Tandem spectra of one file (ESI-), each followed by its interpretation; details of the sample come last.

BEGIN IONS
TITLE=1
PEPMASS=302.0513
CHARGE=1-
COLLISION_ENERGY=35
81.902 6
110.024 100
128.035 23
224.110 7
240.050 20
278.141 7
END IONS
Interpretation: C11H12NO9-; most likely C11H13NO9 as [M-H]-. No structure assigned. Class: Carboxylic acids and derivatives. (p = 0.97). tR 261 s.
Assigned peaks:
- 110.024 = C5H4NO2-
- 128.035 = C5H6NO3-
- 240.050 = C10H10NO6- loss of CH2O3
Ranked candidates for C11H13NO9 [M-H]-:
- 0.12 O=C(O)CCC(C(=O)O)N1C(=O)CC(O)(CC(=O)O)C1=O
- 0.11 O=C(O)C=C(CC(=O)NC(CCC(=O)O)C(=O)O)C(=O)O (in silico)
- 0.77 something else

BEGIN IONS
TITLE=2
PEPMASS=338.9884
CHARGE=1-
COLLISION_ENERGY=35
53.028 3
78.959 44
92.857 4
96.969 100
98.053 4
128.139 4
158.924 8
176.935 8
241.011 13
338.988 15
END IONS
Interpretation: C6H13O12P2-; most likely C6H14O12P2 as [M-H]-. No structure assigned. (p = 0.99). tR 261 s.
Assigned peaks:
- 78.959 = O3P-
- 96.969 = H2O4P-
- 241.011 = C6H10O8P- loss of H3PO4
- 338.988 = precursor
Ranked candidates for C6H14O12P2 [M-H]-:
- 0.30 Fosfructose, O=P(O)(O)OCC1OC(O)(COP(=O)(O)O)C(O)C1O
- 0.14 1,6-di-O-phosphono-fructose, O=C(COP(=O)(O)O)C(O)C(O)C(O)COP(=O)(O)O
- 0.13 Fructose 2,6-bisphosphate, O=P(O)(O)OCC1OC(CO)(OP(=O)(O)O)C(O)C1O
- 0.43 something else

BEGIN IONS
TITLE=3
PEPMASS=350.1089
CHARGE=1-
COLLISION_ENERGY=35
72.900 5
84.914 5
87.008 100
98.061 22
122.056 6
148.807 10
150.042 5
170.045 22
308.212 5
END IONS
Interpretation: C13H20NO10-; most likely C13H21NO10 as [M-H]-. No structure assigned. Class: Organooxygen compounds. (p = 0.95). tR 261 s.
Assigned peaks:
- 87.008 = C3H3O3-
- 98.061 = C5H8NO-
- 170.045 = C7H8NO4-
Ranked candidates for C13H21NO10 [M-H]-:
- 0.47 N-Acetyl-9-O-acetylneuraminic acid, CC(=O)NC1C(O)CC(O)(C(=O)O)OC1C(O)C(O)COC(C)=O
- 0.10 7-O-Acetyl-N-acetylneuraminic acid, CC(=O)NC1C(O)CC(O)(C(=O)O)OC1C(OC(C)=O)C(O)CO
- 0.05 CC(=O)NC(C(O)CC(=O)C(=O)O)C(O)C(O)C(O)COC(C)=O
- 0.04 CC(=O)NC1C(O)CC(O)(C(=O)O)OC1C(O)C(CO)OC(C)=O
- 0.03 CC(=O)NC1C(OC(C)=O)CC(O)(C(=O)O)OC1C(O)C(O)CO
- 0.31 something else

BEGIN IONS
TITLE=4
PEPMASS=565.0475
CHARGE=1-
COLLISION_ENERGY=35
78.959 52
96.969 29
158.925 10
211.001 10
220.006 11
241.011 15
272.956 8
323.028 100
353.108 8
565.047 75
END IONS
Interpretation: C15H24N2O17P2, seen as [M-H]-. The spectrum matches Uridine diphosphate glucose, O(P(=O)(O)OCC1OC(n2ccc(O)nc2=O)C(O)C1O)P(=O)(O)OC1OC(CO)C(O)C(O)C1O (MSI level 2). Isomers are not excluded. Class: Nucleosides, nucleotides, and analogues > Pyrimidine nucleotides. tR 264 s.
Assigned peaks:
- 78.959 = O3P-
- 96.969 = H2O4P-
- 211.001 = C5H8O7P-
- 241.011 = C6H10O8P-
- 565.047 = precursor

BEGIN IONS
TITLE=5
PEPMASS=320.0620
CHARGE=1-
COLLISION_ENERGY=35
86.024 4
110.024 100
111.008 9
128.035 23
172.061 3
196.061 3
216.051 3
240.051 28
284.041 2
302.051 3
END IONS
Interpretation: C11H14NO10-; most likely C11H15NO10 as [M-H]-. No structure assigned. (p = 1.00). tR 265 s.
Assigned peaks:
- 110.024 = C5H4NO2-
- 111.008 = C5H3O3-
- 128.035 = C5H6NO3-
- 240.051 = C10H10NO6- loss of CH4O4
Ranked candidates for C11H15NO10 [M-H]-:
- 0.47 O=C(O)CCC(NC(=O)CC(O)(CC(=O)O)C(=O)O)C(=O)O
- 0.30 O=C(O)CCC(NC(=O)C(O)(CC(=O)O)CC(=O)O)C(=O)O
- 0.23 something else

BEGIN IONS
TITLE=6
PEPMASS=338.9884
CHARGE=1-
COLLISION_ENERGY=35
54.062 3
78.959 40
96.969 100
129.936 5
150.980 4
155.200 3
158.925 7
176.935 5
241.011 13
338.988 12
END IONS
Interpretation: C6H13O12P2-; most likely C6H14O12P2 as [M-H]-. No structure assigned. Class: Organooxygen compounds. (p = 0.99). tR 266 s.
Assigned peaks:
- 78.959 = O3P-
- 96.969 = H2O4P-
- 150.980 = C3H4O5P-
- 241.011 = C6H10O8P- loss of H3PO4
- 338.988 = precursor
Ranked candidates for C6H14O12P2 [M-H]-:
- 0.30 Fosfructose, O=P(O)(O)OCC1OC(O)(COP(=O)(O)O)C(O)C1O
- 0.14 1,6-di-O-phosphono-fructose, O=C(COP(=O)(O)O)C(O)C(O)C(O)COP(=O)(O)O
- 0.13 Fructose 2,6-bisphosphate, O=P(O)(O)OCC1OC(CO)(OP(=O)(O)O)C(O)C1O
- 0.43 something else

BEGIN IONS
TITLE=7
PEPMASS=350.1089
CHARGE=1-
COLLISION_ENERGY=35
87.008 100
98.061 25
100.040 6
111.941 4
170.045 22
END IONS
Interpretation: C13H20NO10-; most likely C13H21NO10 as [M-H]-. No structure assigned. Class: Organooxygen compounds. (p = 0.96). tR 268 s.
Assigned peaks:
- 87.008 = C3H3O3-
- 98.061 = C5H8NO-
- 100.040 = C4H6NO2-
- 170.045 = C7H8NO4-
Ranked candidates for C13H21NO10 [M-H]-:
- 0.47 N-Acetyl-9-O-acetylneuraminic acid, CC(=O)NC1C(O)CC(O)(C(=O)O)OC1C(O)C(O)COC(C)=O
- 0.10 7-O-Acetyl-N-acetylneuraminic acid, CC(=O)NC1C(O)CC(O)(C(=O)O)OC1C(OC(C)=O)C(O)CO
- 0.05 CC(=O)NC(C(O)CC(=O)C(=O)O)C(O)C(O)C(O)COC(C)=O
- 0.04 CC(=O)NC1C(O)CC(O)(C(=O)O)OC1C(O)C(CO)OC(C)=O
- 0.03 CC(=O)NC1C(OC(C)=O)CC(O)(C(=O)O)OC1C(O)C(O)CO
- 0.31 something else

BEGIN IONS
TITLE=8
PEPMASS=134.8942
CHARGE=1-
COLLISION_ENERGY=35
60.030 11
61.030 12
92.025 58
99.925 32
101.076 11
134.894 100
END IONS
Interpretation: Unassigned. tR 268 s.

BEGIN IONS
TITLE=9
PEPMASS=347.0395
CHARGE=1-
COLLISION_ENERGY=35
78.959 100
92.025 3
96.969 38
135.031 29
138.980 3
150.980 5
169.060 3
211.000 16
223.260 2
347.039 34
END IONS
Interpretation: [M-H]-, C10H13N4O8P, O=c1[nH]cnc2c1ncn2C1OC(COP(=O)(O)O)C(O)C1O, Inosine-5'-monophosphate [level 2]. Belongs to Nucleosides, nucleotides, and analogues > Purine nucleotides. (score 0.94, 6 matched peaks). tR 269 s.
Assigned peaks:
- 78.959 = O3P- metaphosphate
- 92.025 = C4H2N3-
- 96.969 = H2O4P- dihydrogen phosphate
- 135.031 = C5H3N4O- (*n1cnc2c(=O)[nH]cnc21)
- 150.980 = C3H4O5P-
- 211.000 = C5H8O7P- (*C1OC(COP(=O)(O)O)C(O)C1O)
- 347.039 = precursor

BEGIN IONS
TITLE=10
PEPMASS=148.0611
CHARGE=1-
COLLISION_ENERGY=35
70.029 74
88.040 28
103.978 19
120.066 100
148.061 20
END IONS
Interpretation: The ion is C5H10NO4-. (p = 0.94). tR 269 s.
Assigned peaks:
- 70.029 = C3H4NO- loss of C2H6O3
- 88.040 = C3H6NO2- loss of C2H4O2
- 120.066 = C4H10NO3- loss of CO
- 148.061 = precursor

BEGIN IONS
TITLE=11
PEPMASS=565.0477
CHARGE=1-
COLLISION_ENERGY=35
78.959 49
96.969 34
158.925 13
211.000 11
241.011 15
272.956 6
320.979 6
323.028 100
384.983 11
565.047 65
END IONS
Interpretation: Level 2: Uridine diphosphate glucose | C15H24N2O17P2 | [M-H]- | O=c1nc(O)ccn1C1OC(COP(=O)(O)OP(=O)(O)OC2OC(CO)C(O)C(O)C2O)C(O)C1O No standard was run, so an isomer is possible. tR 270 s.
Assigned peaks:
- 78.959 = O3P-
- 96.969 = H2O4P-
- 211.000 = C5H8O7P-
- 241.011 = C6H10O8P-
- 272.956 = C5H7O9P2-
- 384.983 = C9H11N2O11P2-
- 565.047 = precursor

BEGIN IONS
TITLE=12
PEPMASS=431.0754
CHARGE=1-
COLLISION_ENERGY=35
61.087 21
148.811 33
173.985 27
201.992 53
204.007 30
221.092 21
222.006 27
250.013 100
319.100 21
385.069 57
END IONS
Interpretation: Not annotated. tR 270 s.

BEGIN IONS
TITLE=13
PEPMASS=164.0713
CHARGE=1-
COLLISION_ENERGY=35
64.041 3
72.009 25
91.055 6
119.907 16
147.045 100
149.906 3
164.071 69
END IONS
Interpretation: C9H11NO2, seen as [M-H]-; assigned to Phenylalanine, NC(Cc1ccccc1)C(=O)O. Class: Carboxylic acids and derivatives. (p = 0.99). tR 271 s.
Assigned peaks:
- 72.009 = C2H2NO2- loss of C7H8
- 91.055 = C7H7- (*Cc1ccccc1)
- 147.045 = C9H7O2- loss of NH3
- 164.071 = precursor
Ranked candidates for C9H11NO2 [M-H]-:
- 0.99 Phenylalanine, NC(Cc1ccccc1)C(=O)O
- 0.01 something else

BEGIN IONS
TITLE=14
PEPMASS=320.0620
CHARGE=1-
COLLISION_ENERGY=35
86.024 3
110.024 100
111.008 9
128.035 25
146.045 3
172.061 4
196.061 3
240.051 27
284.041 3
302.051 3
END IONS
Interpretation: C11H14NO10-; most likely C11H15NO10 as [M-H]-. No structure assigned. Class: Carboxylic acids and derivatives. (p = 1.00). tR 271 s.
Assigned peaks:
- 110.024 = C5H4NO2-
- 111.008 = C5H3O3-
- 128.035 = C5H6NO3-
- 172.061 = C7H10NO4-
- 240.051 = C10H10NO6- loss of CH4O4
Ranked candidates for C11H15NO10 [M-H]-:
- 0.47 O=C(O)CCC(NC(=O)CC(O)(CC(=O)O)C(=O)O)C(=O)O
- 0.30 O=C(O)CCC(NC(=O)C(O)(CC(=O)O)CC(=O)O)C(=O)O
- 0.23 something else

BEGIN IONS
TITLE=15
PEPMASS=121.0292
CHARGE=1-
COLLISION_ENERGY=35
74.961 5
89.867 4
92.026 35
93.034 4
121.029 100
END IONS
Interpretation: C7H5O2-; most likely C7H6O2 as [M-H]-. No structure assigned. Class: Organooxygen compounds. (p = 0.98). tR 273 s.
Assigned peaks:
- 92.026 = C6H4O-•
- 93.034 = C6H5O- loss of CO
- 121.029 = precursor
Ranked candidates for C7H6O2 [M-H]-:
- 0.13 3-(hydroxymethylidene)cyclopenta-1,4-diene-1-carbaldehyde, O=CC1=CC(=CO)C=C1
- 0.10 4-hydroxybenzaldehyde, O=Cc1ccc(O)cc1
- 0.08 3-Hydroxybenzaldehyde, O=Cc1cccc(O)c1
- 0.69 something else

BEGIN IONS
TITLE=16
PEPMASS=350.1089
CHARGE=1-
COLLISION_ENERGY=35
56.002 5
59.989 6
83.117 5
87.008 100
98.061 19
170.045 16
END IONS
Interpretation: C13H20NO10-; most likely C13H21NO10 as [M-H]-. No structure assigned. Class: Organooxygen compounds. (p = 0.95). tR 273 s.
Assigned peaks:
- 87.008 = C3H3O3-
- 98.061 = C5H8NO-
- 170.045 = C7H8NO4-
Ranked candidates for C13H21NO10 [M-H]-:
- 0.47 N-Acetyl-9-O-acetylneuraminic acid, CC(=O)NC1C(O)CC(O)(C(=O)O)OC1C(O)C(O)COC(C)=O
- 0.10 7-O-Acetyl-N-acetylneuraminic acid, CC(=O)NC1C(O)CC(O)(C(=O)O)OC1C(OC(C)=O)C(O)CO
- 0.05 CC(=O)NC(C(O)CC(=O)C(=O)O)C(O)C(O)C(O)COC(C)=O
- 0.04 CC(=O)NC1C(O)CC(O)(C(=O)O)OC1C(O)C(CO)OC(C)=O
- 0.03 CC(=O)NC1C(OC(C)=O)CC(O)(C(=O)O)OC1C(O)C(O)CO
- 0.31 something else

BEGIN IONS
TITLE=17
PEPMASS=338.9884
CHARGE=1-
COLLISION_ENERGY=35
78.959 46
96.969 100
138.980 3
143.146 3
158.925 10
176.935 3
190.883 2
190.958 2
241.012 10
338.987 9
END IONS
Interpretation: C6H13O12P2-; most likely C6H14O12P2 as [M-H]-. No structure assigned. Class: Organooxygen compounds. (p = 0.99). tR 274 s.
Assigned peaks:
- 78.959 = O3P-
- 96.969 = H2O4P-
- 241.012 = C6H10O8P- loss of H3PO4
- 338.987 = precursor
Ranked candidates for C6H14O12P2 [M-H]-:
- 0.30 Fosfructose, O=P(O)(O)OCC1OC(O)(COP(=O)(O)O)C(O)C1O
- 0.14 1,6-di-O-phosphono-fructose, O=C(COP(=O)(O)O)C(O)C(O)C(O)COP(=O)(O)O
- 0.13 Fructose 2,6-bisphosphate, O=P(O)(O)OCC1OC(CO)(OP(=O)(O)O)C(O)C1O
- 0.43 something else

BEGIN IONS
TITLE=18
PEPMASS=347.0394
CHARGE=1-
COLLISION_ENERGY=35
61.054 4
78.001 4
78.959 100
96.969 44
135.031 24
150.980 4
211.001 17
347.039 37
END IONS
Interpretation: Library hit: Inosine-5'-monophosphate; C10H13N4O8P; [M-H]-; O=c1[nH]cnc2c1ncn2C1OC(COP(=O)(O)O)C(O)C1O. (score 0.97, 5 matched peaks). tR 274 s.
Assigned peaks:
- 78.959 = O3P- metaphosphate
- 96.969 = H2O4P- dihydrogen phosphate
- 135.031 = C5H3N4O- (*n1cnc2c(=O)[nH]cnc21)
- 150.980 = C3H4O5P-
- 211.001 = C5H8O7P- (*C1OC(COP(=O)(O)O)C(O)C1O)
- 347.039 = precursor

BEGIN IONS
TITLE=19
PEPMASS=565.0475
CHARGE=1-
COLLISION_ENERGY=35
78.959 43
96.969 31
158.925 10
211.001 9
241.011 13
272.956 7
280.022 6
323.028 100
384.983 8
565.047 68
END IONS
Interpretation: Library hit: Uridine diphosphate glucose; C15H24N2O17P2; [M-H]-; O=c1nc(O)ccn1C1OC(COP(=O)(O)OP(=O)(O)OC2OC(CO)C(O)C(O)C2O)C(O)C1O. Isomers are not excluded. Compound class: Nucleosides, nucleotides, and analogues > Pyrimidine nucleotides. tR 275 s.
Assigned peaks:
- 78.959 = O3P-
- 96.969 = H2O4P-
- 211.001 = C5H8O7P-
- 241.011 = C6H10O8P-
- 280.022 = C8H11NO8P-
- 384.983 = C9H11N2O11P2-
- 565.047 = precursor

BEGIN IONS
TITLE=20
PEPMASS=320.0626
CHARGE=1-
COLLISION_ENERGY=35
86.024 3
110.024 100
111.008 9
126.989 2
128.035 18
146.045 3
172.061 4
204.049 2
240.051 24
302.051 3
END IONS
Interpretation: C11H14NO10-; most likely C11H15NO10 as [M-H]-. No structure assigned. Class: Carboxylic acids and derivatives. (p = 1.00). tR 276 s.
Assigned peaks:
- 110.024 = C5H4NO2-
- 111.008 = C5H3O3-
- 128.035 = C5H6NO3-
- 240.051 = C10H10NO6- loss of CH4O4
Ranked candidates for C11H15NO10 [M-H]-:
- 0.47 O=C(O)CCC(NC(=O)CC(O)(CC(=O)O)C(=O)O)C(=O)O
- 0.30 O=C(O)CCC(NC(=O)C(O)(CC(=O)O)CC(=O)O)C(=O)O
- 0.23 something else

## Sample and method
Source: Homo sapiens
MS platform: Thermo Fusion Tribrid Orbitrap
Study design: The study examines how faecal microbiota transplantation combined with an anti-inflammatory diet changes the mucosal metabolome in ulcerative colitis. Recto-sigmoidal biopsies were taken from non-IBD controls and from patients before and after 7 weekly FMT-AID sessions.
Treatment: after FMT-AID
Clinical group: ulcerative colitis
Material: colon biopsy
Run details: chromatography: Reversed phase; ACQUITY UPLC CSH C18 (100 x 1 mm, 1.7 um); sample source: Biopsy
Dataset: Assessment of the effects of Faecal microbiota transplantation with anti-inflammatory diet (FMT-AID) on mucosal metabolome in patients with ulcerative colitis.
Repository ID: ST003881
